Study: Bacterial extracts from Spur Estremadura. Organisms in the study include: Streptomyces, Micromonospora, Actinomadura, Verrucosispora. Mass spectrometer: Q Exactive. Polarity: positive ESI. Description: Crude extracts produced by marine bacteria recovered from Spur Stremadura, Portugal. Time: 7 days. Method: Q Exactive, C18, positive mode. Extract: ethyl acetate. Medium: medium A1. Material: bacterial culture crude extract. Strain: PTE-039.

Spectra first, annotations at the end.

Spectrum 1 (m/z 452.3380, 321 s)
strong (>30%): 337.2520 [C24H33O+ (C2H13NO4 lost)] 398.3052 [C26H40NO2+ (3 H2O lost)]
medium (5-30%): 144.1019 [C7H14NO2+] 159.1171 [C12H15+] 199.1477 [C15H19+] 209.1325 [C16H17+] 213.1635 [C16H21+] 227.1434 [C16H19O+] 227.1793 [C17H23+] 319.2414 [C24H31+ (C2H15NO5 lost)] 416.3163 [C26H42NO3+ (2 H2O lost)] 434.3274 [C26H44NO4+ (H2O lost)]
weak (<5%): 105.0700 119.0858 147.1164 157.1008 173.1314 185.1320 211.1482 [C16H19+] 241.1948 295.2427 380.2963
Spectrum 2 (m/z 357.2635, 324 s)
strong (>30%): 139.1117 [C9H15O+] 151.1117 [C10H15O+] 169.1222 [C10H17O2+ (C10H20O3 lost)] 183.1379 [C11H19O2+ (C9H18O3 lost)] 321.2422 [C20H33O3+ (2 H2O lost)] 339.2528 [C20H35O4+ (H2O lost)]
medium (5-30%): 81.0704 [C6H9+] 93.0703 [C7H9+] 107.0859 [C8H11+] 109.0650 [C7H9O+] 121.1014 [C9H13+] 127.1118 [C8H15O+] 133.1010 [C10H13+] 155.1067 [C9H15O2+] 165.1273 [C11H17O+ (C9H20O4 lost)] 193.1586 [C13H21O+ (C7H16O4 lost)] 221.1535 291.2318 [C19H31O2+ (CH6O3 lost)] 295.2267 [C18H31O3+ (C2H6O2 lost)] 303.2316 [C20H31O2+ (3 H2O lost)] 309.2423 [C19H33O3+ (CH4O2 lost)] 357.2627 [precursor]
Spectrum 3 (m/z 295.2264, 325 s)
strong (>30%): 81.0705 [C6H9+] 90.9771 93.0703 [C7H9+] 95.0859 [C7H11+] 99.0809 [C6H11O+ (C12H20O2 lost)] 107.0858 [C8H11+ (C10H20O3 lost)] 109.1014 [C8H13+ (C10H18O3 lost)] 125.0961 [C8H13O+ (C10H18O2 lost)] 151.1117 [C10H15O+ (C8H16O2 lost)] 277.2160 [C18H29O2+ (H2O lost)] 295.2262 [precursor]
medium (5-30%): 79.0547 [C6H7+] 83.0861 [C6H11+] 97.1016 [C7H13+ (C11H18O3 lost)] 119.0858 [C9H11+ (C9H20O3 lost)] 121.1013 [C9H13+ (C9H18O3 lost)] 133.1010 [C10H13+ (C8H18O3 lost)] 135.1169 [C10H15+ (C8H16O3 lost)] 147.1165 [C11H15+ (C7H16O3 lost)] 149.1324 [C11H17+ (C7H14O3 lost)] 161.1323 [C12H17+ (C6H14O3 lost)] 259.2051 [C18H27O+ (2 H2O lost)]
Spectrum 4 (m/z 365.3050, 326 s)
strong (>30%): 81.0704 [C6H9+] 93.0704 [C7H9+] 95.0860 [C7H11+] 107.0858 [C8H11+] 109.1014 [C8H13+] 121.1013 [C9H13+] 123.1169 [C9H15+] 149.1325 [C11H17+] 175.1480 [C13H19+ (C10H22O3 lost)] 193.1585 [C13H21O+ (C10H20O2 lost)] 347.2943 [C23H39O2+ (H2O lost)]
medium (5-30%): 83.0859 [C6H11+] 97.0651 [C6H9O+] 105.0702 [C8H9+] 111.0807 [C7H11O+] 119.0857 [C9H11+] 125.0962 133.1012 [C10H13+] 135.1169 [C10H15+] 147.1167 [C11H15+] 167.1429 [C11H19O+ (C12H22O2 lost)] 211.1691
Spectrum 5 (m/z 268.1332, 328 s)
strong (>30%): 121.0650 [C8H9O+ (C9H9NO lost)] 131.0492 [C9H7O+ (C8H11NO lost)]
medium (5-30%): 84.0813 [C5H10N+ (C12H8O2 lost)] 103.0546 [C8H7+ (C9H11NO2 lost)] 268.1330 [precursor]
Spectrum 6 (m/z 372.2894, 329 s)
strong (>30%): 209.1327 319.2426 [C24H31+ (2 H2O + NH3 lost)] 337.2526 [C24H33O+ (H2O + NH3 lost)] 354.2789 [C24H36NO+ (H2O lost)]
medium (5-30%): 85.0653 [C5H9O+] 100.0761 [C5H10NO+] 107.0861 [C8H11+] 121.1015 [C9H13+] 123.0805 [C8H11O+] 133.1010 [C10H13+] 145.1009 [C11H13+] 147.1169 [C11H15+] 159.1169 [C12H15+] 173.1327 [C13H17+ (C11H21NO2 lost)] 191.0702 199.1483 [C15H19+ (C9H19NO2 lost)] 211.1479 [C16H19+ (C8H19NO2 lost)] 213.1640 [C16H21+ (C8H17NO2 lost)] 225.1634 [C17H21+ (C7H17NO2 lost)] 227.1432 [C16H19O+ (C8H19NO lost)] 227.1787 [C17H23+ (C7H15NO2 lost)] 372.2892 [precursor]
Spectrum 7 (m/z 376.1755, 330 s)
strong (>30%): 91.0547 [C7H7+] 147.0651 [C6H11O4+]
medium (5-30%): 81.0340 [C5H5O+] 83.0497 [C5H7O+] 85.0289 [C4H5O2+] 105.0338 [C7H5O+] 107.0494 [C7H7O+] 111.0443 [C6H7O2+] 129.0547 [C6H9O3+] 253.1069 [C13H17O5+ (C7H9NO lost)] 359.1484 [C20H23O6+ (NH3 lost)]
weak (<5%): 79.0547 97.0288 127.0389
Spectrum 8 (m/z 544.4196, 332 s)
strong (>30%): 95.0858 [C7H11+] 103.0758 [C5H11O2+] 107.0860 [C8H11+] 121.1015 [C9H13+] 163.1116 [C11H15O+] 173.1325 [C13H17+] 191.1425 [C13H19O+] 209.1535 [C13H21O2+] 249.1846 [C16H25O2+] 427.3193 [C28H43O3+ (C2H15NO4 lost)] 445.3309 [C28H45O4+ (C2H13NO3 lost)] 463.3416 [C28H47O5+ (C2H11NO2 lost)]
medium (5-30%): 81.0704 [C6H9+] 117.0913 [C6H13O2+] 125.0963 [C8H13O+] 127.1121 [C8H15O+] 133.1012 [C10H13+] 151.1114 [C10H15O+] 159.1170 [C12H15+] 161.1171 [C8H17O3+] 165.1275 [C11H17O+] 409.3103
Spectrum 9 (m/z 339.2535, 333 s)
strong (>30%): 139.1118 [C9H15O+] 151.1118 [C10H15O+ (C10H20O3 lost)] 169.1222 [C10H17O2+ (C10H18O2 lost)] 183.1380 [C11H19O2+ (C9H16O2 lost)]
medium (5-30%): 81.0704 [C6H9+] 93.0704 [C7H9+] 97.0651 [C6H9O+] 107.0857 [C8H11+] 109.0649 [C7H9O+] 109.1015 [C8H13+] 121.1014 [C9H13+] 123.0805 [C8H11O+] 127.1117 [C8H15O+] 133.1012 [C10H13+] 155.1064 [C9H15O2+ (C11H20O2 lost)] 162.0914 165.1271 [C11H17O+ (C9H18O3 lost)] 193.1583 [C13H21O+ (C7H14O3 lost)] 221.1532 [C14H21O2+ (C6H14O2 lost)] 303.2315 [C20H31O2+ (2 H2O lost)] 321.2419 [C20H33O3+ (H2O lost)] 339.2486
Spectrum 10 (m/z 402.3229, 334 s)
strong (>30%): 151.1118 [C10H15O+] 321.2421 [C20H33O3+ (C2H11NO2 lost)] 339.2529 [C20H35O4+ (C2H9NO lost)]
medium (5-30%): 97.0653 [C6H9O+] 107.0857 [C8H11+] 109.1014 [C8H13+] 121.1014 [C9H13+] 125.0960 [C8H13O+] 127.1117 [C8H15O+] 133.1015 [C10H13+] 139.1117 [C9H15O+] 155.1065 [C9H15O2+] 165.1274 [C11H17O+] 169.1224 [C10H17O2+] 183.1378 [C11H19O2+] 193.1586 [C13H21O+] 221.1539 [C14H21O2+ (C8H23NO3 lost)] 291.2316 [C19H31O2+ (C3H13NO3 lost)] 295.2267 303.2314 [C20H31O2+ (C2H13NO3 lost)] 309.2422 [C19H33O3+ (C3H11NO2 lost)] 357.2638 [C20H37O5+ (C2H7N lost)]
Spectrum 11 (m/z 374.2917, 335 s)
strong (>30%): 139.1117 [C9H15O+] 151.1117 [C10H15O+] 169.1223 [C10H17O2+] 183.1379 [C11H19O2+ (C9H21NO3 lost)] 321.2422 [C20H33O3+ (2 H2O + NH3 lost)] 339.2528 [C20H35O4+ (H2O + NH3 lost)]
medium (5-30%): 85.0654 [C5H9O+] 93.0703 [C7H9+] 107.0859 [C8H11+] 109.1014 [C8H13+] 121.1014 [C9H13+] 125.0961 [C8H13O+] 127.1119 [C8H15O+] 147.1167 [C11H15+] 156.0807 [C11H10N+] 165.1274 [C11H17O+] 197.0807 [C10H13O4+ (C10H27NO lost)] 215.1183 221.1536 295.2264 [C18H31O3+ (C2H9NO2 lost)] 303.2317 [C20H31O2+ (H9NO3 lost)] 309.2424 [C19H33O3+ (CH7NO2 lost)]
Spectrum 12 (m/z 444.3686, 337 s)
strong (>30%): 95.0860 [C7H11+] 107.0858 [C8H11+] 109.1015 [C8H13+] 121.1013 [C9H13+] 149.1324 [C11H17+] 173.1324 [C13H17+] 191.1429 [C13H19O+] 209.1535 [C13H21O2+] 363.2892 [C23H39O3+ (C2H11NO2 lost)]
medium (5-30%): 81.0704 [C6H9+] 93.0703 [C7H9+] 105.0702 [C8H9+] 131.0856 [C10H11+] 133.1012 [C10H13+] 139.1118 [C9H15O+] 147.1167 [C11H15+] 161.1324 [C12H17+] 163.1480 [C12H19+] 167.1430 [C11H19O+] 223.1691 [C14H23O2+] 327.2680 [C23H35O+ (C2H15NO4 lost)] 345.2787 [C23H37O2+ (C2H13NO3 lost)]
Spectrum 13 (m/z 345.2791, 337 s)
strong (>30%): 93.0703 [C7H9+] 95.0859 [C7H11+] 107.0858 [C8H11+] 121.1013 [C9H13+] 133.1012 [C10H13+] 149.1324 [C11H17+ (C12H20O2 lost)] 173.1323 [C13H17+ (C10H20O2 lost)] 345.2793 [precursor]
medium (5-30%): 81.0704 [C6H9+] 109.1014 [C8H13+] 123.1169 [C9H15+] 131.0855 [C10H11+] 135.1170 [C10H15+] 145.1013 [C11H13+] 147.1167 [C11H15+ (C12H22O2 lost)] 149.0961 [C10H13O+ (C13H24O lost)] 159.1166 [C12H15+ (C11H22O2 lost)] 161.1325 [C12H17+ (C11H20O2 lost)] 187.1481 [C14H19+ (C9H18O2 lost)] 191.1431 [C13H19O+ (C10H18O lost)] 201.1637 [C15H21+ (C8H16O2 lost)] 327.2683 [C23H35O+ (H2O lost)]
Spectrum 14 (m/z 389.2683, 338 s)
strong (>30%): 335.2367 [C24H31O+ (3 H2O lost)] 353.2473 [C24H33O2+ (2 H2O lost)] 371.2579 [C24H35O3+ (H2O lost)]
medium (5-30%): 95.0858 [C7H11+] 105.0702 [C8H9+] 121.1012 [C9H13+] 145.1010 [C11H13+] 157.1011 [C12H13+] 159.1171 [C12H15+] 185.1319 [C14H17+] 199.1478 [C15H19+ (C9H18O4 lost)] 209.1321 [C16H17+ (C8H20O4 lost)] 211.1478 [C16H19+ (C8H18O4 lost)] 225.1633 [C17H21+ (C7H16O4 lost)] 227.1426 [C16H19O+ (C8H18O3 lost)] 235.1481 245.1535 [C16H21O2+ (C8H16O2 lost)] 253.1586 271.1688 [C18H23O2+ (C6H14O2 lost)] 307.2438 317.2264 [C24H29+ (H8O4 lost)] 389.2684 [precursor]
Spectrum 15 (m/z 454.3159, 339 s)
strong (>30%): 193.1223 [C12H17O2+] 351.2316 [C24H31O2+ (CH13NO4 lost)] 369.2422 [C24H33O3+ (CH11NO3 lost)] 387.2527 [C24H35O4+ (CH9NO2 lost)] 401.2684 [C25H37O4+ (2 H2O + NH3 lost)] 419.2789 [C25H39O5+ (H2O + NH3 lost)]
medium (5-30%): 95.0858 [C7H11+] 105.0703 [C8H9+] 115.0753 [C6H11O2+] 119.0857 [C9H11+] 133.1011 [C10H13+] 145.1012 [C11H13+] 147.1168 [C11H15+] 161.0961 [C11H13O+] 227.1438 [C16H19O+] 229.1586 [C16H21O+] 245.1533 [C16H21O2+] 305.2246 309.1861 333.2205 365.2473 [C25H33O2+ (H11NO4 lost)] 383.2578 [C25H35O3+ (H9NO3 lost)]
Spectrum 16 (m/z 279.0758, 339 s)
strong (>30%): 233.0708 [C15H9N2O+ (CH2O2 lost)] 251.0813 [C15H11N2O2+ (CO lost)] 279.0760 [precursor]
medium (5-30%): 205.0759 [C14H9N2+ (C2H2O3 lost)]
Spectrum 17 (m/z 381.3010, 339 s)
strong (>30%): 81.0704 [C6H9+] 95.0860 [C7H11+] 107.0858 [C8H11+] 109.1014 [C8H13+] 121.1013 [C9H13+] 133.1013 [C10H13+] 149.1325 [C11H17+] 173.1325 [C13H17+] 191.1427 [C13H19O+ (C10H22O3 lost)] 209.1536 [C13H21O2+ (C10H20O2 lost)]
medium (5-30%): 85.0652 [C5H9O+] 93.0703 [C7H9+] 105.0702 [C8H9+] 119.0857 [C9H11+] 131.0858 [C10H11+] 139.1117 [C9H15O+] 147.1166 [C11H15+] 151.1113 [C10H15O+] 161.1327 [C12H17+] 167.1430 [C11H19O+] 345.2794 [C23H37O2+ (2 H2O lost)] 363.2880 [C23H39O3+ (H2O lost)]
Spectrum 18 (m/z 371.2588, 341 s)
strong (>30%): 335.2363 [C24H31O+ (2 H2O lost)] 353.2471 [C24H33O2+ (H2O lost)] 371.2576 [precursor]
medium (5-30%): 81.0703 [C6H9+] 91.0546 93.0702 [C7H9+] 95.0860 [C7H11+] 109.1017 [C8H13+] 123.0805 [C8H11O+] 133.1014 [C10H13+] 157.1011 [C12H13+] 159.1167 [C12H15+] 197.1325 [C15H17+ (C9H18O3 lost)] 209.1324 [C16H17+ (C8H18O3 lost)] 211.1481 [C16H19+ (C8H16O3 lost)] 221.1264 225.1634 [C17H21+ (C7H14O3 lost)] 227.1423 [C16H19O+ (C8H16O2 lost)] 235.1476 241.1593 [C17H21O+ (C7H14O2 lost)] 253.1588 [C18H21O+ (C6H14O2 lost)] 317.2246
Spectrum 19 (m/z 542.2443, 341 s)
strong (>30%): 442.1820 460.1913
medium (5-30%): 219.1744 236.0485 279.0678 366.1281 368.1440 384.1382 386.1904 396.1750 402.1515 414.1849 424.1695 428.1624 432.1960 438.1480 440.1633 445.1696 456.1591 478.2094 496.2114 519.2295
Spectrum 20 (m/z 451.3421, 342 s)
strong (>30%): 109.1015 [C8H13+] 379.2987 [C27H39O+ (H8O4 lost)] 433.3310 [C27H45O4+ (H2O lost)]
medium (5-30%): 81.0704 [C6H9+] 95.0860 [C7H11+] 107.0857 [C8H11+] 159.1169 [C12H15+] 161.1326 [C12H17+] 213.1639 [C16H21+] 231.1736 [C16H23O+] 251.1792 253.1952 269.1899 271.2050 351.3045 [C26H39+ (CH8O5 lost)] 361.2887 [C27H37+ (H10O5 lost)] 397.3098 [C27H41O2+ (3 H2O lost)] 415.3205 [C27H43O3+ (2 H2O lost)]
weak (<5%): 135.1170 [C10H15+] 157.1015 [C12H13+] 179.1430 [C12H19O+] 211.1479 [C16H19+]
Spectrum 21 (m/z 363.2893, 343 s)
strong (>30%): 93.0703 [C7H9+] 95.0860 [C7H11+] 107.0858 [C8H11+] 109.1015 [C8H13+] 121.1014 [C9H13+] 133.1012 [C10H13+] 149.1325 [C11H17+] 173.1325 [C13H17+ (C10H22O3 lost)] 191.1430 [C13H19O+ (C10H20O2 lost)] 209.1535 [C13H21O2+ (C10H18O lost)]
medium (5-30%): 81.0704 [C6H9+] 85.0654 [C5H9O+] 105.0702 [C8H9+] 131.0856 [C10H11+] 139.1116 [C9H15O+] 145.1011 [C11H13+] 147.1167 [C11H15+] 161.1324 [C12H17+] 163.1481 [C12H19+] 167.1431 [C11H19O+ (C12H20O2 lost)] 327.2682 [C23H35O+ (2 H2O lost)] 345.2786 [C23H37O2+ (H2O lost)]
Spectrum 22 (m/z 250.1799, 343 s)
strong (>30%): 105.0702 [C8H9+ (C7H15NO2 lost)] 111.0443 [C6H7O2+ (C9H17N lost)] 121.0649 [C8H9O+ (C7H15NO lost)] 138.0913 [C8H12NO+ (C7H12O lost)]
medium (5-30%): 83.0497 [C5H7O+ (C10H17NO lost)] 215.1066 250.1797 [precursor]
weak (<5%): 85.1018
Spectrum 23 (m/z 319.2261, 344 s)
strong (>30%): 81.0704 [C6H9+] 95.0860 [C7H11+] 109.1015 [C8H13+] 161.1325 [C12H17+ (C8H14O3 lost)] 179.1067 [C11H15O2+ (C9H16O lost)] 207.1379 [C13H19O2+ (C7H12O lost)] 255.2106 [C19H27+ (CH2O2 + H2O lost)] 273.2212 [C19H29O+ (CH2O2 lost)] 301.2161 [C20H29O2+ (H2O lost)] 319.2262 [precursor]
medium (5-30%): 93.0704 [C7H9+] 107.0860 [C8H11+] 119.0855 [C9H11+] 121.1014 [C9H13+ (C11H18O3 lost)] 133.1012 [C10H13+ (C10H18O3 lost)] 135.1170 [C10H15+ (C10H16O3 lost)] 145.1014 [C11H13+ (C9H18O3 lost)] 147.1168 [C11H15+ (C9H16O3 lost)] 159.1170 [C12H15+ (C8H16O3 lost)] 163.1477 [C12H19+ (C8H12O3 lost)] 199.1482 [C15H19+ (C5H12O3 lost)] 203.1794 [C15H23+ (C5H8O3 lost)]
Spectrum 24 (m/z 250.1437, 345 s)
strong (>30%): 105.0702 [C8H9+ (C6H11NO3 lost)] 111.0443 [C6H7O2+ (C8H13NO lost)]
medium (5-30%): 83.0497 [C5H7O+ (C9H13NO2 lost)] 121.0649 [C8H9O+ (C6H11NO2 lost)] 133.0648 [C9H9O+ (C5H11NO2 lost)] 138.0913 215.1065 [C14H15O2+ (H2O + NH3 lost)]
Spectrum 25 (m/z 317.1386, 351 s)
strong (>30%): 151.0754 [C9H11O2+ (piece *Cc1ccc(OC)c(OC)c1)]
medium (5-30%): 165.0546 [C9H9O3+ (piece *C(=O)c1ccc(OC)c(OC)c1)] 179.0703 [C10H11O3+ (C8H10O2 lost)] 317.1384 [precursor]

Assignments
1 (452.3380): Likely formula C26H45NO5 ([M+H]+, ion C26H46NO5+). Class: Steroids and steroid derivatives.
2 (357.2635): Composition C20H37O5+; not identified further.
3 (295.2264): Composition C18H31O3+; not identified further.
4 (365.3050): Level 3: related to FA 20:2, with +C3H4O (+56.0262 Da). 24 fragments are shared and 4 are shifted. That gives C23H40O3 ([M+H]+). The link is tentative.
5 (268.1332): Composition C17H18NO2+; not identified further. Class: Cinnamic acids and derivatives.
6 (372.2894): Composition C24H38NO2+; not identified further. Class: Steroids and steroid derivatives.
7 (376.1755): Likely formula C20H22O6 ([M+NH4]+, ion C20H26NO6+).
Possible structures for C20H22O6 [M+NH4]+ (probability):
- 15% OCC(O)C1OC(c2ccccc2)OC2COC(c3ccccc3)OC21
- 9% OCC1OC(c2ccccc2)OC2C(CO)OC(c3ccccc3)OC12
- 6% OCC1OC(c2ccccc2)OCC(O)C2OC(c3ccccc3)OC12
- 5% OC1COC(c2ccccc2)OCC2OC(c3ccccc3)OC2C1O
- 5% OC1COC(c2ccccc2)OC(C2COC(c3ccccc3)O2)C1O
- 60% none of these
8 (544.4196): Likely formula C30H54O7 ([M+NH4]+, ion C30H58NO7+).
9 (339.2535): Composition C20H35O4+; not identified further.
10 (402.3229): Composition C22H44NO5+; not identified further.
11 (374.2917): Likely formula C20H36O5 ([M+NH4]+, ion C20H40NO5+).
12 (444.3686): The ion is best explained as C25H50NO5+.
13 (345.2791): Composition C23H37O2+; not identified further. Co-elutes with 12, which gives this ion as a fragment: possibly formed in the source.
14 (389.2683): Composition C24H37O4+; not identified further. Class: Steroids and steroid derivatives.
15 (454.3159): Likely formula C25H40O6 ([M+NH4]+, ion C25H44NO6+). Class: Steroids and steroid derivatives.
16 (279.0758): Likely formula C16H10N2O3 ([M+H]+, ion C16H11N2O3+).
Possible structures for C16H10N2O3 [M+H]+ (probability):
- 24% 1-(furan-3-yl)-9H-pyrido[3,4-b]indole-3-carboxylic acid, O=C(O)c1cc2c([nH]c3ccccc32)c(-c2ccoc2)n1
- 23% Dehydroxymethylflazine, O=C(O)c1cc2c([nH]c3ccccc32)c(-c2ccco2)n1
- 4% O=C(O)C(=O)c1c[nH]c2c1ccc1c3ccccc3[nH]c12
- 3% 11-oxo-5,10-dihydroindolo[3,2-b]quinoline-9-carboxylic acid, O=C(O)c1cccc2c1[nH]c1c(=O)c3ccccc3[nH]c12
- 46% none of these
17 (381.3010): Best ion formula, uncertain: C23H41O4+.
18 (371.2588): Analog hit: 12-Ketolithocholic acid | CC(CCC(=O)O)C1CCC2C3CCC4CC(O)CCC4(C)C3CC(=O)C12C | [M+H-H2O]+ | delta -2.0157 | -H2. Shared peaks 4, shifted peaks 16. Ion formula C24H35O3+. The formula is firmer than the structure. Possibly an in-source product of 14.
19 (542.2443): Unassigned.
20 (451.3421): Composition C27H47O5+; not identified further.
21 (363.2893): Best ion formula, uncertain: C23H39O3+.
22 (250.1799): Likely formula C15H23NO2 ([M+H]+, ion C15H24NO2+). Class: Phenols.
23 (319.2261): Composition C20H31O3+; not identified further.
24 (250.1437): Composition C14H20NO3+; not identified further. Class: Benzene and substituted derivatives.
25 (317.1386): C18H20O5, seen as [M+H]+. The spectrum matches 1,2-bis(3,4-dimethoxyphenyl)ethanone, COc1ccc(CC(=O)c2ccc(OC)c(OC)c2)cc1OC (MSI level 2). Belongs to Stilbenes.
